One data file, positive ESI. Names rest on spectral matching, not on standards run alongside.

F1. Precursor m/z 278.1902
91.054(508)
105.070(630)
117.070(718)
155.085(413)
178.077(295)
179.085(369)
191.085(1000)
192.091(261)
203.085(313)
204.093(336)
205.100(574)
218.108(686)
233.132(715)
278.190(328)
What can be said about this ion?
Amitriptyline, C20H23N, [M+H]+, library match (level 2). SMILES c1ccc2c(c1)CCc1ccccc1C2=CCCN(C)C. Class: Benzenoids / Dibenzocycloheptenes. Observed at 284 s.
Assigned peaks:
91.054: C7H7+ benzyl/tropylium
105.070: C8H9+
117.070: C9H9+
155.085: C12H11+
191.085: C15H11+ (loss of C5H13N)
205.100: C16H13+ (loss of C4H11N)
233.132: C18H17+ (loss of C2H7N)
278.190: precursor

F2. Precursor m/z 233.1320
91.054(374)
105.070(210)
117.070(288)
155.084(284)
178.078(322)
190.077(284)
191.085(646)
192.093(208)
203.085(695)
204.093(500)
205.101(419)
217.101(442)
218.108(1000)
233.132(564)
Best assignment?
Composition C18H17+; not identified further. Likely class: Dibenzocycloheptenes. Observed at 284 s.
Assigned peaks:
91.054: C7H7+
105.070: C8H9+
117.070: C9H9+
155.084: C12H11+ (loss of C6H6)
191.085: C15H11+ (loss of C3H6)
203.085: C16H11+ (loss of C2H6)
205.101: C16H13+ (loss of C2H4)
217.101: C17H13+ (loss of CH4)
233.132: precursor

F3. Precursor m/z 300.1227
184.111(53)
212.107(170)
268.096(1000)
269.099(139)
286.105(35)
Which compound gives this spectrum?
C17H18NO4+; most likely C17H17NO4 as [M+H]+. No structure assigned. Likely class: Coumarins and derivatives. Observed at 319 s.
Possible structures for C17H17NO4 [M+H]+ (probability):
COC(=O)c1cc2cc3c4c(c2oc1=O)CCCN4CCC3 (in silico): 0.20
none of these: 0.80
Assigned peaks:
184.111: C13H14N+
212.107: C14H14NO+ (loss of C3H4O3)
268.096: C16H14NO3+ (loss of CH4O)

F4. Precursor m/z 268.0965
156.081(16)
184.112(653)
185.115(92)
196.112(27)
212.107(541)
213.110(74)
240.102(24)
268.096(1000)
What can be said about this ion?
Composition C16H14NO3+; not identified further. Likely class: Coumarins and derivatives. May be an in-source fragment. Observed at 342 s.
Assigned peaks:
184.112: C13H14N+ (loss of C3O3)
196.112: C14H14N+ (loss of C2O3)
212.107: C14H14NO+ (loss of C2O2)
268.096: precursor

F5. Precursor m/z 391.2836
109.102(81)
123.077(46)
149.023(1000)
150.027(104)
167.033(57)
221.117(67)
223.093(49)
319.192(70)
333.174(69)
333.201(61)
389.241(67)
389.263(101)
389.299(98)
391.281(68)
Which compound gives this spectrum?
C24H39O4+; most likely C24H38O4 as [M+H]+. No structure assigned. Likely class: Benzene and substituted derivatives. Observed at 549 s.
Assigned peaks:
109.102: C8H13+
149.023: C8H5O3+
167.033: C8H7O4+
319.192: C19H27O4+ (loss of C5H12)
391.281: precursor

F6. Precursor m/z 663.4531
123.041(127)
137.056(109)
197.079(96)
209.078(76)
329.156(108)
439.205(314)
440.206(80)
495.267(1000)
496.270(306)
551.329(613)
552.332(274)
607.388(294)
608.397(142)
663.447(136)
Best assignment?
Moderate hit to Tris(2,4-di-tert-butylphenyl)phosphate, CC(C)(C)c1ccc(OP(=O)(Oc2ccc(C(C)(C)C)cc2C(C)(C)C)Oc2ccc(C(C)(C)C)cc2C(C)(C)C)c(C(C)(C)C)c1; C42H63O4P as [M+H]+. The formula is firmer than the structure. (Organic phosphoric acids and derivatives). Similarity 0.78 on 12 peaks. Observed at 661 s.
Assigned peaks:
439.205: C26H32O4P+
495.267: C30H40O4P+
551.329: C34H48O4P+
607.388: C38H56O4P+ (loss of C4H8)
663.447: precursor

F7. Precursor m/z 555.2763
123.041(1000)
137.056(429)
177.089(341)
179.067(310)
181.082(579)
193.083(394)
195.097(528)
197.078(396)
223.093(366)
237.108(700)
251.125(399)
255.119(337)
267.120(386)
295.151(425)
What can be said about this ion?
Not annotated. Observed at 675 s.

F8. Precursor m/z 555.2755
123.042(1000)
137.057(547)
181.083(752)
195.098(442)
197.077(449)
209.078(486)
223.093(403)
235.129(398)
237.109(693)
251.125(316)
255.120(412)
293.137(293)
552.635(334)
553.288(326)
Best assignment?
Not annotated. Observed at 709 s.

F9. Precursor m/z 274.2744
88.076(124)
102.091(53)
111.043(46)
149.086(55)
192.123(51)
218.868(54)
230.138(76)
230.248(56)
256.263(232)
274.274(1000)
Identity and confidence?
C16H36NO2+; most likely C16H35NO2 as [M+H]+. No structure assigned. Observed at 733 s.
Possible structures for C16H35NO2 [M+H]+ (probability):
Lauryldiethanolamine, CCCCCCCCCCCCN(CCO)CCO: 0.48
none of these: 0.52
Assigned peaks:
88.076: C4H10NO+
102.091: C5H12NO+
230.248: C14H32NO+ (loss of C2H4O)
256.263: C16H34NO+ (loss of H2O)
274.274: precursor

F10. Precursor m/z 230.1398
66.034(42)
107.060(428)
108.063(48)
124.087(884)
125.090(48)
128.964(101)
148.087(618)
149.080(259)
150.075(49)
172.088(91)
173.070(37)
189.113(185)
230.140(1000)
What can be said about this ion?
Composition C12H16N5+; not identified further. Likely class: Diazines. Observed at 734 s.
Assigned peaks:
66.034: C4H4N+
107.060: C6H7N2+
124.087: C6H10N3+
148.087: C8H10N3+ (loss of C4H6N2)
149.080: C7H9N4+ (loss of C5H7N)
172.088: C10H10N3+ (loss of C2H6N2)
189.113: C10H13N4+ (loss of C2H3N)
230.140: precursor

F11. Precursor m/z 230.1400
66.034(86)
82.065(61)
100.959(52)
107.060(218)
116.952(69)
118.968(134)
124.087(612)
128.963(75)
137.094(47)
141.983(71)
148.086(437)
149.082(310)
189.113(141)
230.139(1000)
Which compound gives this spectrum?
Composition C12H16N5+; not identified further. Likely class: Diazines. Observed at 736 s.
Assigned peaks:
66.034: C4H4N+
82.065: C5H8N+
107.060: C6H7N2+
124.087: C6H10N3+
148.086: C8H10N3+ (loss of C4H6N2)
149.082: C7H9N4+ (loss of C5H7N)
189.113: C10H13N4+ (loss of C2H3N)
230.139: precursor

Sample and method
MS platform: maXis
Preparation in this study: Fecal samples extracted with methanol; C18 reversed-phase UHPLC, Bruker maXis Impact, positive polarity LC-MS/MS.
Sample: method: C18 RP-UHPLC, positive mode, maXis Impact; material: standard mix; run type: standard
Dataset: SEED Mouse Fecal
Tags: mouse, fecal, SEED
